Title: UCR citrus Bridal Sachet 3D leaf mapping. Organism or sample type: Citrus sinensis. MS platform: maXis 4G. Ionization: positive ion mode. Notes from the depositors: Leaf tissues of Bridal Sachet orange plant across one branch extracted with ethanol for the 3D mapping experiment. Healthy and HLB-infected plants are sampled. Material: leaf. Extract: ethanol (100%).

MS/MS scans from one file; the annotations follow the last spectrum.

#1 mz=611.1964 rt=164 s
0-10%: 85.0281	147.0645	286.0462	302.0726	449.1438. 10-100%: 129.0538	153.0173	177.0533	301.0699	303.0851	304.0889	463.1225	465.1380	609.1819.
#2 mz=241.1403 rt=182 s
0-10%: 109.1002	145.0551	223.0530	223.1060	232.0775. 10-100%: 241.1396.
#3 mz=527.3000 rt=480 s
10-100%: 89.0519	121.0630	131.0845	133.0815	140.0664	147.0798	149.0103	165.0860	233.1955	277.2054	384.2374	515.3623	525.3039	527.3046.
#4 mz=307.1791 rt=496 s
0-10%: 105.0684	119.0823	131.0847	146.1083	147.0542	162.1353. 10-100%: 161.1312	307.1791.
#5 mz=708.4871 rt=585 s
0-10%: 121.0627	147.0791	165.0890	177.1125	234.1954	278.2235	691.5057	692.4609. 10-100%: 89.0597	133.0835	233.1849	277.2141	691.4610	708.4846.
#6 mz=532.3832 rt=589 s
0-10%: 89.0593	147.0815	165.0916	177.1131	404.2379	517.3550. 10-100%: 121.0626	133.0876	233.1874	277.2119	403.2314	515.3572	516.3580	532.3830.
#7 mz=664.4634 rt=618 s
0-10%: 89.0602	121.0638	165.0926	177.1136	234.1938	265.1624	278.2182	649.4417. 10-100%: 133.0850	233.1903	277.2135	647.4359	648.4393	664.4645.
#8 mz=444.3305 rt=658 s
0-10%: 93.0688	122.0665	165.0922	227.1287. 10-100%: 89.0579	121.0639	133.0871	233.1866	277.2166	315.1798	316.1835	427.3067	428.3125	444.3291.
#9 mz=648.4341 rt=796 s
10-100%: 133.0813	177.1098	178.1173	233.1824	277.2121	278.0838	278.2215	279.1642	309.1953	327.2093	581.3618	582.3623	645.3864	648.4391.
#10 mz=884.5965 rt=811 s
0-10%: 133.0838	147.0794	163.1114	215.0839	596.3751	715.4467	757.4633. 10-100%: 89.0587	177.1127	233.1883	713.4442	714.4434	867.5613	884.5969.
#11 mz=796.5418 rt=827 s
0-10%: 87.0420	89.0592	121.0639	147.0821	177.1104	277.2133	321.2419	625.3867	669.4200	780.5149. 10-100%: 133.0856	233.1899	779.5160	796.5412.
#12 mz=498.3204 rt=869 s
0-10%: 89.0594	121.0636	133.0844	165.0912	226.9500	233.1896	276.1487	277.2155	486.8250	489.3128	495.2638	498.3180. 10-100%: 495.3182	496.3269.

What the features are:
1 (611.1964): Formula C28H34O15, ion [M+H]+. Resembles Hesperidin (COc1ccc(C2CC(=O)c3c(O)cc(OC4OC(COC5OC(C)C(O)C(O)C5O)C(O)C(O)C4O)cc3O2)cc1O) but not peak for peak; possibly an isomer. The spectrum does not separate it from Neohesperidin (COc1ccc(C2CC(=O)c3c(O)cc(OC4OC(CO)C(O)C(O)C4OC4OC(C)C(O)C(O)C4O)cc3O2)cc1O).
Fragment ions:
- 85.0281 C4H5O2+
- 129.0538 C6H9O3+
- 153.0173 C7H5O4+
- 177.0533 C10H9O3+
- 301.0699 C16H13O6+
- 303.0851 C16H15O6+
- 449.1438 C22H25O10+
- 465.1380 C22H25O11+
2 (241.1403): No confident match or formula.
3 (527.3000): No confident match or formula.
4 (307.1791): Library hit: Fenazaquin; C20H22N2O; [M+H]+; CC(C)(C)c1ccc(CCOc2ncnc3ccccc23)cc1.
Fragment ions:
- 105.0684 C8H9+
- 131.0847 C10H11+
- 147.0542 C8H7N2O+ (piece *Oc1ncnc2ccccc12)
- 161.1312 C12H17+ (piece *CCc1ccc(C(C)(C)C)cc1)
- 307.1791 precursor
5 (708.4871): Ion formula C36H70NO12+; adduct and structure open.
Fragment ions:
- 89.0597 C4H9O2+
- 147.0791 C10H11O+
- 165.0890 C10H13O2+
- 177.1125 C8H17O4+
- 277.2141 C18H29O2+
- 691.4610 C36H67O12+
- 692.4609 C35H66NO12+
- 708.4846 precursor
6 (532.3832): Ion formula C28H54NO8+; adduct and structure open. Estimated probability 1.00.
Fragment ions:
- 165.0916 C10H13O2+
- 233.1874 C16H25O+
- 403.2314 C20H35O8+
- 515.3572 C28H51O8+
- 532.3830 precursor
7 (664.4634): Ion formula C34H66NO11+; adduct and structure open.
Fragment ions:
- 89.0602 C4H9O2+
- 121.0638 C8H9O+
- 133.0850 C6H13O3+
- 233.1903 C16H25O+
- 265.1624 C12H25O6+
- 277.2135 C18H29O2+
- 647.4359 C34H63O11+
- 664.4645 precursor
8 (444.3305): Ion formula C24H46NO6+; adduct and structure open. Likely class: Benzene and substituted derivatives.
Fragment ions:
- 93.0688 C7H9+
- 121.0639 C8H9O+
- 227.1287 C12H19O4+
- 315.1798 C16H27O6+
- 427.3067 C24H43O6+
- 444.3291 precursor
9 (648.4341): Unassigned.
10 (884.5965): No annotation.
11 (796.5418): Ion formula C40H78NO14+; adduct and structure open.
Fragment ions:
- 89.0592 C4H9O2+
- 121.0639 C8H9O+
- 133.0856 C6H13O3+
- 177.1104 C8H17O4+
- 233.1899 C16H25O+
- 277.2133 C18H29O2+
- 321.2419 C20H33O3+
- 779.5160 C40H75O14+
- 780.5149 C39H74NO14+
- 796.5412 precursor
12 (498.3204): Unknown.
